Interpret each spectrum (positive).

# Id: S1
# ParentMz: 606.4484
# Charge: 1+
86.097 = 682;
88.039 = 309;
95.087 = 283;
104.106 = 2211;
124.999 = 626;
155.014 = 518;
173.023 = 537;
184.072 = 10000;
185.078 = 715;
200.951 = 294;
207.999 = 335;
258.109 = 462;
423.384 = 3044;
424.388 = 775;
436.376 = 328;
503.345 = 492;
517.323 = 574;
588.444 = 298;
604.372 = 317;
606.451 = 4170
lysophosphatidylcholine; LPC 24:1; C32H64NO7P; [M+H]+. It comes off at 514 s.
Peak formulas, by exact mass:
  606.451 C32H65NO7P+ precursor
  423.384 C27H51O3+
  258.109 C8H21NO6P+
  184.072 C9H12O4+•
  124.999 C2H6O4P+
  104.106 C5H14NO+
  86.097 C5H12N+

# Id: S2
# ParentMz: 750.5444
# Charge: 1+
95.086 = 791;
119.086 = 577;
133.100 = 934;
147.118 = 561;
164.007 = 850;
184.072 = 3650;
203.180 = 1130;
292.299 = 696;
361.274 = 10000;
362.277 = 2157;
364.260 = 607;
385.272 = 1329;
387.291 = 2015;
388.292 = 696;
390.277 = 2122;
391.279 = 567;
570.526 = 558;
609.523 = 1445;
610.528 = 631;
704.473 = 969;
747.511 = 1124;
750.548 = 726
Composition C43H77NO7P+; not identified further. Likely class: Glycerophospholipids. Estimated probability 1.00. It comes off at 515 s.
Peak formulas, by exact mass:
  750.548 C43H77NO7P+ precursor
  609.523 C41H69O3+
  570.526 C38H68NO2+
  390.277 C20H41NO4P+
  364.260 C18H39NO4P+
  361.274 C23H37O3+
  292.299 C20H38N+
  203.180 C15H23+
  184.072 C9H12O4+•
  119.086 C9H11+
  95.086 C7H11+

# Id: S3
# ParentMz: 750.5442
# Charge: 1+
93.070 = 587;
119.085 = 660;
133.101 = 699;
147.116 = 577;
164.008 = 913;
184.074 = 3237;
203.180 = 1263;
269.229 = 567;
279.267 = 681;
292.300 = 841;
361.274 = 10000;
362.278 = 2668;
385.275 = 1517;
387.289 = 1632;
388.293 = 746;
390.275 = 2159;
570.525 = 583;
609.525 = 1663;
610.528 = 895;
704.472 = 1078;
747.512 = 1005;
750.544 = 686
Composition C43H77NO7P+; not identified further. Likely class: Glycerophospholipids. Estimated probability 0.99. It comes off at 517 s.
Peak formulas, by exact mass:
  750.544 C43H77NO7P+ precursor
  609.525 C41H69O3+
  570.525 C38H68NO2+
  390.275 C24H38O4+•
  387.289 C25H39O3+
  385.275 C25H37O3+
  361.274 C23H37O3+
  292.300 C20H38N+
  203.180 C15H23+
  184.074 C5H15NO4P+
  133.101 C10H13+
  119.085 C9H11+
  93.070 C7H9+

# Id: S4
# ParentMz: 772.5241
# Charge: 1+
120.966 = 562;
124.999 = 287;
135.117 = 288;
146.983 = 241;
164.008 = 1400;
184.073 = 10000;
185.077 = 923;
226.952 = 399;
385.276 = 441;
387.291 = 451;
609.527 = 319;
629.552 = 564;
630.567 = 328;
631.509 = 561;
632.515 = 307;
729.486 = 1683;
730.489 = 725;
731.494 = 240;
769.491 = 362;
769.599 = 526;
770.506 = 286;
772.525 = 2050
Composition C43H76NNaO7P+; not identified further. Likely class: Glycerophospholipids. Another ion of the same compound would help confirm this. Estimated probability 0.92. It comes off at 526 s.
Peak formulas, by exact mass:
  772.525 C43H76NNaO7P+ precursor
  729.486 C41H71NaO7P+ (loss of C2H5N)
  629.552 C41H73O4+
  387.291 C25H39O3+
  385.276 C25H37O3+
  164.008 C2H8NNaO4P+

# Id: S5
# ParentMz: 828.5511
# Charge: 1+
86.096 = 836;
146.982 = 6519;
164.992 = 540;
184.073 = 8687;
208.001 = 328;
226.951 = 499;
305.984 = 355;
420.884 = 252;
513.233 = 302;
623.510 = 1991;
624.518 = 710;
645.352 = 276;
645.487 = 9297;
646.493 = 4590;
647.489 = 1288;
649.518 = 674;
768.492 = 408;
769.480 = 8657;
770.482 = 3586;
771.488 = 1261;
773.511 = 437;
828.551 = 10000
Composition C46H80NNaO8P+; not identified further. Likely class: Glycerophospholipids. Estimated probability 0.98. It comes off at 527 s.
Peak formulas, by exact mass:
  828.551 C46H80NNaO8P+ precursor
  769.480 C43H71NaO8P+ (loss of C3H9N)
  768.492 C43H72NNaO7P+ (loss of C3H8O)
  164.992 C2H7NaO5P+
  146.982 C2H5NaO4P+
  86.096 C5H12N+

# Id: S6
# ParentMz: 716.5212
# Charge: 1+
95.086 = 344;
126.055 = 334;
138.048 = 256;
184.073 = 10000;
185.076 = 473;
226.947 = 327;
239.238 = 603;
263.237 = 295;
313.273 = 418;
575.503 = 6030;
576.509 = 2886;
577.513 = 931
Composition C39H75NO8P+; not identified further. Likely class: Glycerophospholipids. Estimated probability 1.00. It comes off at 527 s.
Peak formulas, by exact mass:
  575.503 C37H67O4+
  313.273 C19H37O3+
  184.073 C5H15NO4P+

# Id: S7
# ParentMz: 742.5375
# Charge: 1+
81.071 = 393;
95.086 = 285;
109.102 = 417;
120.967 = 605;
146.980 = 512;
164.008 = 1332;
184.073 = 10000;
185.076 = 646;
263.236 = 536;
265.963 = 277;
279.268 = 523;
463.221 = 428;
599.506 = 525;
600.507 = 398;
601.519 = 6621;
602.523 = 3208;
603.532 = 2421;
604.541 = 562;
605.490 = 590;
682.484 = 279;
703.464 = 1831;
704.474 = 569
Composition C41H77NO8P+; not identified further. Likely class: Glycerophospholipids. Estimated probability 0.99. It comes off at 529 s.
Peak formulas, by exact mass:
  605.490 C34H70O6P+
  601.519 C39H69O4+
  599.506 C39H67O4+
  279.268 C19H35O+
  263.236 C18H31O+
  184.073 C5H15NO4P+

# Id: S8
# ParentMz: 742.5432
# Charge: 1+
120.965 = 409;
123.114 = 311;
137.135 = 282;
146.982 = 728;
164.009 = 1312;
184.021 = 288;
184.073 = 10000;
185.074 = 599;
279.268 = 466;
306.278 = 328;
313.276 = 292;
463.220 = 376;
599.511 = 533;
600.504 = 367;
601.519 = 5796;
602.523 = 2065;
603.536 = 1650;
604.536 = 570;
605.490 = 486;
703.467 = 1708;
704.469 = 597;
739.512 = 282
Composition C41H77NO8P+; not identified further. Likely class: Glycerophospholipids. Estimated probability 0.99. It comes off at 530 s.
Peak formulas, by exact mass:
  605.490 C34H70O6P+
  603.536 C39H71O4+
  601.519 C39H69O4+
  279.268 C19H35O+
  184.073 C5H15NO4P+

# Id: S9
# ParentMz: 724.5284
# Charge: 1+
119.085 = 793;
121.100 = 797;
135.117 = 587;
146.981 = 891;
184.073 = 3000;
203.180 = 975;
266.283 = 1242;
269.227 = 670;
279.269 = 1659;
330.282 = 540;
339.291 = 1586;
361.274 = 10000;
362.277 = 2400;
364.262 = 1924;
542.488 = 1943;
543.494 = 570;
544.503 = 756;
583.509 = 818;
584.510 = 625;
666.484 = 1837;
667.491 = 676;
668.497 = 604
Composition C41H75NO7P+; not identified further. Likely class: Glycerophospholipids. Estimated probability 0.99. It comes off at 531 s.
Peak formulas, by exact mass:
  666.484 C38H69NO6P+ (loss of C3H6O)
  583.509 C39H67O3+
  361.274 C23H37O3+
  339.291 C21H39O3+
  279.269 C19H35O+
  269.227 C20H29+
  266.283 C18H36N+
  203.180 C15H23+
  184.073 C5H15NO4P+
  135.117 C10H15+
  121.100 C9H13+
  119.085 C9H11+

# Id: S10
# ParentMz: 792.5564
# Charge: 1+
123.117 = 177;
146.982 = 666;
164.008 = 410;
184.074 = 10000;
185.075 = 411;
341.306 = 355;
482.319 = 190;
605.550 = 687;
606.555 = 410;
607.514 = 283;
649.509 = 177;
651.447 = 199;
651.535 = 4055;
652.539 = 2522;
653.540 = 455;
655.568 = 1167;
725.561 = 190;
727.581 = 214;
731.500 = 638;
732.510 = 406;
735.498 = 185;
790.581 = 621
Composition C45H79NO8P+; not identified further. Likely class: Glycerophospholipids. Estimated probability 0.97. It comes off at 545 s.
Peak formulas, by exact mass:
  731.500 C43H72O7P+ (loss of C2H7NO)
  655.568 C43H75O4+
  651.535 C43H71O4+
  605.550 C39H73O4+
  184.074 C5H15NO4P+

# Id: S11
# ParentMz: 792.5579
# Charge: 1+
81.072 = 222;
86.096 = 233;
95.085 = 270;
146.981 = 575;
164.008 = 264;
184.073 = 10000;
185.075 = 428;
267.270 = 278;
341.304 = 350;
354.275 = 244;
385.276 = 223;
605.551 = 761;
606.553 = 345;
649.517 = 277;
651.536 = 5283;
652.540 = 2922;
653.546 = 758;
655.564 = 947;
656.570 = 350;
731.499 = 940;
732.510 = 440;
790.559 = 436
Composition C45H79NO8P+; not identified further. Estimated probability 0.97. It comes off at 546 s.
Peak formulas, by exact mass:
  731.499 C43H72O7P+ (loss of C2H7NO)
  655.564 C43H75O4+
  651.536 C43H71O4+
  605.551 C39H73O4+
  184.073 C5H15NO4P+

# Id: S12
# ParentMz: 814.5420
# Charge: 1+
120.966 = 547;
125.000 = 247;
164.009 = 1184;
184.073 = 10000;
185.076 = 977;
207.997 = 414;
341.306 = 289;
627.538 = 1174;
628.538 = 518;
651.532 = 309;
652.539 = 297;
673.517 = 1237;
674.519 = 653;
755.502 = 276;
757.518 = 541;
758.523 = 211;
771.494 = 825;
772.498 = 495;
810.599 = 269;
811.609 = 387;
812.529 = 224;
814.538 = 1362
The ion is best explained as C47H77NO8P+. It comes off at 548 s.
Peak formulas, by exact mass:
  814.538 C47H77NO8P+ precursor
  771.494 C45H72O8P+ (loss of C2H5N)
  757.518 C45H74O7P+ (loss of C2H3NO)
  627.538 C44H69NO+•
  184.073 C5H15NO4P+

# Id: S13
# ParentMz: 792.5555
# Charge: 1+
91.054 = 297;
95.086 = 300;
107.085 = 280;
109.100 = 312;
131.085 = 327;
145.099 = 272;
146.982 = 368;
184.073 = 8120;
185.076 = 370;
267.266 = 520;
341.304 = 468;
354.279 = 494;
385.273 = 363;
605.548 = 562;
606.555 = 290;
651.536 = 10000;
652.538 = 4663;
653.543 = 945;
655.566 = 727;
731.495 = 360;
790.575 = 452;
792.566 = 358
Composition C45H79NO8P+; not identified further. Estimated probability 1.00. It comes off at 549 s.
Peak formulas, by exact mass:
  655.566 C43H75O4+
  651.536 C43H71O4+
  605.548 C39H73O4+
  354.279 C24H36NO+
  341.304 C21H41O3+
  184.073 C5H15NO4P+

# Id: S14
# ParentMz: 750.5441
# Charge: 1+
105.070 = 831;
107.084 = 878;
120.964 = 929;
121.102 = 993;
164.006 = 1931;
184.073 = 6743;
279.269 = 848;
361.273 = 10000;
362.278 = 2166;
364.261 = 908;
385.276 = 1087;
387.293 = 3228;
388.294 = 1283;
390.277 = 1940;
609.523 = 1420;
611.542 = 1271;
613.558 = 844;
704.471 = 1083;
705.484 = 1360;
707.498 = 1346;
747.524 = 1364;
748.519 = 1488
Composition C43H77NO7P+; not identified further. Likely class: Glycerophospholipids. Estimated probability 0.99. It comes off at 550 s.
Peak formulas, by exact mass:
  705.484 C41H70O7P+ (loss of C2H7N)
  611.542 C41H71O3+
  609.523 C41H69O3+
  390.277 C20H41NO4P+
  387.293 C28H37N+•
  385.276 C28H35N+•
  364.261 C18H39NO4P+
  361.273 C23H37O3+
  279.269 C19H35O+
  184.073 C5H15NO4P+
  121.102 C9H13+
  105.070 C8H9+

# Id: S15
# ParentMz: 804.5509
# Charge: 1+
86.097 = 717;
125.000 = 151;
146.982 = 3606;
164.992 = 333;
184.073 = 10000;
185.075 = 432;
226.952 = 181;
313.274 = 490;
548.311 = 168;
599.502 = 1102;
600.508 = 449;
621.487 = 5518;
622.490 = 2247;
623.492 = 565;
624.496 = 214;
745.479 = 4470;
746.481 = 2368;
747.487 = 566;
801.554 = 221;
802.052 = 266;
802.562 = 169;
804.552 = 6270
Composition C44H80NNaO8P+; not identified further. Estimated probability 0.98. It comes off at 552 s.
Peak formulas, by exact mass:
  804.552 C44H80NNaO8P+ precursor
  745.479 C41H71NaO8P+ (loss of C3H9N)
  313.274 C19H37O3+
  146.982 C2H5NaO4P+
  86.097 C5H12N+

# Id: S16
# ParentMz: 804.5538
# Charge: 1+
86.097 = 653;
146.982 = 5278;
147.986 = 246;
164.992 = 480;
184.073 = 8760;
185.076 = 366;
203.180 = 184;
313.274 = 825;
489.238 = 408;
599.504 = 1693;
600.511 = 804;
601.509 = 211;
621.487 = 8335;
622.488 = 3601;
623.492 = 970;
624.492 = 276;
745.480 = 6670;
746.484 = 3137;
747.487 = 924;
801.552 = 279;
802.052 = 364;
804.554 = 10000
Composition C44H80NNaO8P+; not identified further. Likely class: Glycerophospholipids. Estimated probability 0.98. It comes off at 553 s.
Peak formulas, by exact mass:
  804.554 C44H80NNaO8P+ precursor
  745.480 C41H71NaO8P+ (loss of C3H9N)
  489.238 C25H39NaO6P+
  313.274 C19H37O3+
  164.992 C2H7NaO5P+
  146.982 C2H5NaO4P+
  86.097 C5H12N+

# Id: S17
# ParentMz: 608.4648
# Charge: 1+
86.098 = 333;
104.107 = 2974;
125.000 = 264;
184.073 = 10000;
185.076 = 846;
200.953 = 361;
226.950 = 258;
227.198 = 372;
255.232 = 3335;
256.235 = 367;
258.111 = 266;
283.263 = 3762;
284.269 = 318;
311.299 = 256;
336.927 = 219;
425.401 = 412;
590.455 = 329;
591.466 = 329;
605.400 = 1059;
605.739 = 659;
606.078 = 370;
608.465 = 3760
Lipid: LPC 24:0 (C32H66NO7P, [M+H]+). Branching and the place of the chain on the backbone are not determined. It comes off at 561 s.
Peak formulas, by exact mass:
  608.465 C32H67NO7P+ precursor
  425.401 C27H53O3+
  283.263 C18H35O2+
  255.232 C16H31O2+
  184.073 C5H15NO4P+
  104.107 C5H14NO+

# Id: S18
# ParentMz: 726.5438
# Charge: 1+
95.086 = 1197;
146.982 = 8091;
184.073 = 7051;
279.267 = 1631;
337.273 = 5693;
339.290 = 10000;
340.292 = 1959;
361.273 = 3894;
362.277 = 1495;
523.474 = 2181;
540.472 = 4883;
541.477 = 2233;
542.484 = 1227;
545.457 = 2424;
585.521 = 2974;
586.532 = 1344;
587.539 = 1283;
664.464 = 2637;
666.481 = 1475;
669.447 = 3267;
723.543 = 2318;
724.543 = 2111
Composition C41H77NO7P+; not identified further. Estimated probability 0.93. It comes off at 563 s.
Peak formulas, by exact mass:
  587.539 C39H71O3+
  586.532 C35H73NO3P+
  545.457 C35H61O4+
  523.474 C33H63O4+
  361.273 C23H37O3+
  339.290 C21H39O3+
  337.273 C21H37O3+
  279.267 C19H35O+
  184.073 C5H15NO4P+
  95.086 C7H11+

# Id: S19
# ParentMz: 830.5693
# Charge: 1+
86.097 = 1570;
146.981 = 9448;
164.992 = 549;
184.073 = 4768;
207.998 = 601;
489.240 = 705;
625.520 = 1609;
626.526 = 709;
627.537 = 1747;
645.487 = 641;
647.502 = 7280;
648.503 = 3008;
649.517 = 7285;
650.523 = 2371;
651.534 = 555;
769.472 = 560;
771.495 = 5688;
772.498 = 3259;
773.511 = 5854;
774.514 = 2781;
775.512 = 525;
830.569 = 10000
Lipid PC 38:5 (C46H82NO8P, [M+Na]+); chains and positions are not fixed. Estimated probability 0.94. It comes off at 564 s.
Peak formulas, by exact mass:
  830.569 C46H82NNaO8P+ precursor
  773.511 C43H75NaO8P+ (loss of C3H7N)
  772.498 C43H74NaO8P+•
  771.495 C43H73NaO8P+ (loss of C3H9N)
  625.520 C41H69O4+
  207.998 C3H8NNaO6P+
  164.992 C2H7NaO5P+
  146.981 C2H5NaO4P+
  86.097 C5H12N+

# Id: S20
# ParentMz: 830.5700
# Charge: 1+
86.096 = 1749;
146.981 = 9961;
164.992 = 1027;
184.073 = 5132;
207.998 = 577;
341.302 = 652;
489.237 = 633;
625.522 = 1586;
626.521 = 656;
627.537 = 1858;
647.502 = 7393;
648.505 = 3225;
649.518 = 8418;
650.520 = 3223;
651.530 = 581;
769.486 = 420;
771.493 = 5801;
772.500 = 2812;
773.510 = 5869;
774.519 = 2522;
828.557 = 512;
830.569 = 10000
Lipid PC 38:5 (C46H82NO8P, [M+Na]+); chains and positions are not fixed. Estimated probability 0.94. It comes off at 570 s.
Peak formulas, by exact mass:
  830.569 C46H82NNaO8P+ precursor
  773.510 C43H75NaO8P+ (loss of C3H7N)
  772.500 C43H74NaO8P+•
  771.493 C43H73NaO8P+ (loss of C3H9N)
  489.237 C25H39NaO6P+
  207.998 C3H8NNaO6P+
  164.992 C2H7NaO5P+
  146.981 C2H5NaO4P+
  86.096 C5H12N+

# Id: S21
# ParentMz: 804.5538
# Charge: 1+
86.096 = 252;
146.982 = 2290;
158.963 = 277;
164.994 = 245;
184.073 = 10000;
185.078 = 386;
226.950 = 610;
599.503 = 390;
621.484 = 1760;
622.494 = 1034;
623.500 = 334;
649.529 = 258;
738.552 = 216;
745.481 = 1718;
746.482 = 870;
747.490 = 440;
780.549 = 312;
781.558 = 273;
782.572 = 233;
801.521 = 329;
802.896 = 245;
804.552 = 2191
Lipid PC 38:7 (C46H78NO8P, [M+H]+); chains and positions are not fixed. Estimated probability 0.92. It comes off at 587 s.
Peak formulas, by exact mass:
  804.552 C46H79NO8P+ precursor
  745.481 C43H70O8P+ (loss of C3H9N)
  622.494 C37H69NO4P+
  621.484 C34H70O7P+
  184.073 C5H15NO4P+

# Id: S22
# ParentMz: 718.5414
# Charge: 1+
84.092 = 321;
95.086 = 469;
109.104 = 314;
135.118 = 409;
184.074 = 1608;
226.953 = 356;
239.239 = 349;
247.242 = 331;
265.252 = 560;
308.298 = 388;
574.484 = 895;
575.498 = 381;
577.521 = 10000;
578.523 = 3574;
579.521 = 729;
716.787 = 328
Composition C39H77NO8P+; not identified further. Estimated probability 1.00. It comes off at 595 s.
Peak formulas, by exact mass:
  577.521 C37H69O4+
  574.484 C36H64NO4+
  265.252 C18H33O+
  184.074 C5H15NO4P+
  95.086 C7H11+

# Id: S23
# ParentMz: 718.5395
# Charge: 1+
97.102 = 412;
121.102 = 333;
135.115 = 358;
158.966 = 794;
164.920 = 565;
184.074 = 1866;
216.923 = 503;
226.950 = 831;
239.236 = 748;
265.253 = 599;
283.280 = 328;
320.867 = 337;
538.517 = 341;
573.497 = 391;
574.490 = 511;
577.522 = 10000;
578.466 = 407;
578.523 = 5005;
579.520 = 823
Composition C39H77NO8P+; not identified further. Likely class: Glycerophospholipids. Estimated probability 1.00. It comes off at 600 s.
Peak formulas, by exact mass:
  577.522 C37H69O4+
  265.253 C18H33O+
  239.236 C16H31O+
  184.074 C5H15NO4P+
  97.102 C7H13+

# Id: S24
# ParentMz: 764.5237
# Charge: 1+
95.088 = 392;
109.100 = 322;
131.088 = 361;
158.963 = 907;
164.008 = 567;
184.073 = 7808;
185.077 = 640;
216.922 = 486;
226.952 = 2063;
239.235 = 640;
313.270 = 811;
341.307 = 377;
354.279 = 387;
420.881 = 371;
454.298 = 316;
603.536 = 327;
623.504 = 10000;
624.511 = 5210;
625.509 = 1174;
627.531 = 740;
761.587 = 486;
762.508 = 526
Composition C43H75NO8P+; not identified further. Likely class: Glycerophospholipids. Estimated probability 0.99. It comes off at 616 s.
Peak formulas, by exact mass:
  624.511 C37H71NO4P+
  623.504 C41H67O4+
  184.073 C5H15NO4P+

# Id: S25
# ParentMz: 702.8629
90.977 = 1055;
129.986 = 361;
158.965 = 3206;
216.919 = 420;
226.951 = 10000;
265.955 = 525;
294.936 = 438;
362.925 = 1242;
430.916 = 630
Unknown. It comes off at 636 s.

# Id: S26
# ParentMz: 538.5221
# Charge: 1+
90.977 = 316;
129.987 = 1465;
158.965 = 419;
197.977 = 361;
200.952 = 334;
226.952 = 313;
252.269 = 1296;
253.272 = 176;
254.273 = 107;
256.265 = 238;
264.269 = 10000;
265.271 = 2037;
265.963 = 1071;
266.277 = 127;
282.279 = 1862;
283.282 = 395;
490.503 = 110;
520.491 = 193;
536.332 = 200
ceramide; Cer 18:1;O2/16:0; C34H67NO3; [M+H]+. It comes off at 655 s.
Peak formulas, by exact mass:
  282.279 C18H36NO+
  264.269 C18H34N+
  252.269 C17H34N+

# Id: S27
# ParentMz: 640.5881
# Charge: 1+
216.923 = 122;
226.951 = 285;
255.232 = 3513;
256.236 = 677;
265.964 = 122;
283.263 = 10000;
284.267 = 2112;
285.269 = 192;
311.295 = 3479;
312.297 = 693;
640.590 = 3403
Ion formula probably C39H78NO5+. It comes off at 728 s.
Peak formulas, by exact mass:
  640.590 C39H78NO5+ precursor
  311.295 C20H39O2+
  283.263 C18H35O2+
  255.232 C16H31O2+

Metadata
Source: Mus musculus
Acquired on: impact
Preparation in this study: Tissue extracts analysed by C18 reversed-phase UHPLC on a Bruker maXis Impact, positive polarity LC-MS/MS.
Material: vagina
Treatment: Candida colonization
Method: C18 RP-UHPLC positive maXis Impact
